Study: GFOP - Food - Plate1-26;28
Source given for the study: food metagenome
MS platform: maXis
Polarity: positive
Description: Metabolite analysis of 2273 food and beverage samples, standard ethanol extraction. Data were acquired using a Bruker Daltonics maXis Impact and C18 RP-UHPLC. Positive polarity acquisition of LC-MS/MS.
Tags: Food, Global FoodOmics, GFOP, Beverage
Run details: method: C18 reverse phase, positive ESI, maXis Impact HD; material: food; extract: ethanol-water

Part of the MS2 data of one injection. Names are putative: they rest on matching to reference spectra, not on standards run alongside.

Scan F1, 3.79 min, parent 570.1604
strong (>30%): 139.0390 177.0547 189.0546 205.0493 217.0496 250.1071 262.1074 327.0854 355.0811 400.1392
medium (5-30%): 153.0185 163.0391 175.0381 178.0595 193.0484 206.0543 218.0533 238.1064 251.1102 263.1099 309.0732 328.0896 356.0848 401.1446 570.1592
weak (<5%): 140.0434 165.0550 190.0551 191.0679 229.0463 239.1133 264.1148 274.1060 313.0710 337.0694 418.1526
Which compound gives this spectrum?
Purines V-VIII gallate, C28H27NO12, [M+H]+, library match (level 2). SMILES CCN1C(=O)CCC1c1c(O)cc(O)c2c1OC(c1cc(O)c(O)c(O)c1)C(OC(=O)c1cc(O)c(O)c(O)c1)C2.
Fragment ions: 570.1592: C28H28NO12+ precursor; 400.1392: C21H22NO7+ (C7H6O5 lost); 355.0811: C19H15O7+; 313.0710: C17H13O6+; 262.1074: C14H16NO4+; 250.1071: C13H16NO4+; 217.0496: C12H9O4+; 205.0493: C11H9O4+; 189.0546: C11H9O3+; 177.0547: C10H9O3+; 165.0550: C9H9O3+; 163.0391: C9H7O3+; 153.0185: C7H5O4+; 139.0390: C7H7O3+

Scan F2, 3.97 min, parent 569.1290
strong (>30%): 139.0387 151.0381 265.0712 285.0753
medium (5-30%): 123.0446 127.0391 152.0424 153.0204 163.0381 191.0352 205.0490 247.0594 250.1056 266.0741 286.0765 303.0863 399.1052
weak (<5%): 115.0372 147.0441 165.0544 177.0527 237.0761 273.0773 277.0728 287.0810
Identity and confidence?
C28H25O13+; most likely C28H24O13 as [M+H]+. No structure assigned.
Fragment ions: 303.0863: C16H15O6+; 285.0753: C16H13O5+; 273.0773: C15H13O5+; 265.0712: C13H13O6+; 247.0594: C13H11O5+; 205.0490: C11H9O4+; 191.0352: C10H7O4+; 165.0544: C9H9O3+; 139.0387: C7H7O3+; 127.0391: C6H7O3+; 123.0446: C7H7O2+

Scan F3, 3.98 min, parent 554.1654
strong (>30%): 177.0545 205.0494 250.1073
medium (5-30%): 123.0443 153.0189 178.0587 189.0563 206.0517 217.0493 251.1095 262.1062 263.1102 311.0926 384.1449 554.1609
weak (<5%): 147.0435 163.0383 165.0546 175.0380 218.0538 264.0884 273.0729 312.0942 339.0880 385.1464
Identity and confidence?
[M+H]+ of C28H27NO11. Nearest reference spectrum Purines I-IV gallate, CCN1C(=O)CCC1c1c(O)cc(O)c2c1OC(c1ccc(O)c(O)c1)C(OC(=O)c1cc(O)c(O)c(O)c1)C2; the fit is partial, so an isomer is as likely.
Fragment ions: 554.1609: C28H28NO11+ precursor; 384.1449: C21H22NO6+ (C7H6O5 lost); 250.1073: C13H16NO4+; 205.0494: C11H9O4+; 177.0545: C10H9O3+; 153.0189: C7H5O4+; 123.0443: C7H7O2+

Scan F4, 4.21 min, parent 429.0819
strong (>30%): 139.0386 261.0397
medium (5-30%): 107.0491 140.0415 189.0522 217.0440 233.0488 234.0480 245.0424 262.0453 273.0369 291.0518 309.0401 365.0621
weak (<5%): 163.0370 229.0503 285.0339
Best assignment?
C21H17O10+; most likely C21H16O10 as [M+H]+. No structure assigned.
Ranked candidates for C21H16O10 [M+H]+: Theaflavic acid, O=C(O)c1cc(O)c(=O)c2c(O)c(O)cc(C3Oc4cc(O)cc(O)c4CC3O)c2c1 (38%); O=C(O)c1cc(O)c(=O)c2c(O)c(O)c(O)c(C3COc4cc(O)cc(O)c4C3)c2c1 (7%); O=COc1cc(=O)c(O)c2c(O)c(O)cc(C3Oc4cc(O)cc(O)c4CC3O)c2c1 (4%); O=C1C=C(C2Oc3cc(O)cc(O)c3CC2O)C2c3cc(O)c(O)c(O)c3C(=O)C12O (3%); not listed (48%)
Fragment ions: 309.0401: C17H9O6+ (C4H8O4 lost); 261.0397: C13H9O6+ (C8H8O4 lost); 229.0503: C13H9O4+; 139.0386: C7H7O3+; 107.0491: C7H7O+

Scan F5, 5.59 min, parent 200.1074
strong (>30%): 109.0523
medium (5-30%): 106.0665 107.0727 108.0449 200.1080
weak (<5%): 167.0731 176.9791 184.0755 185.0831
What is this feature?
C13H14NO+; most likely C13H13NO as [M+H]+. No structure assigned. Class: Benzene and substituted derivatives.
Fragment ions: 200.1080: C13H14NO+ precursor; 109.0523: C6H7NO+•; 108.0449: C6H6NO+ (C7H8 lost)

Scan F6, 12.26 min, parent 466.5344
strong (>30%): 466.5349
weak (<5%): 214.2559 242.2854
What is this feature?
The ion is C32H68N+. Class: Organonitrogen compounds.
Fragment ions: 466.5349: C32H68N+ precursor; 242.2854: C16H36N+
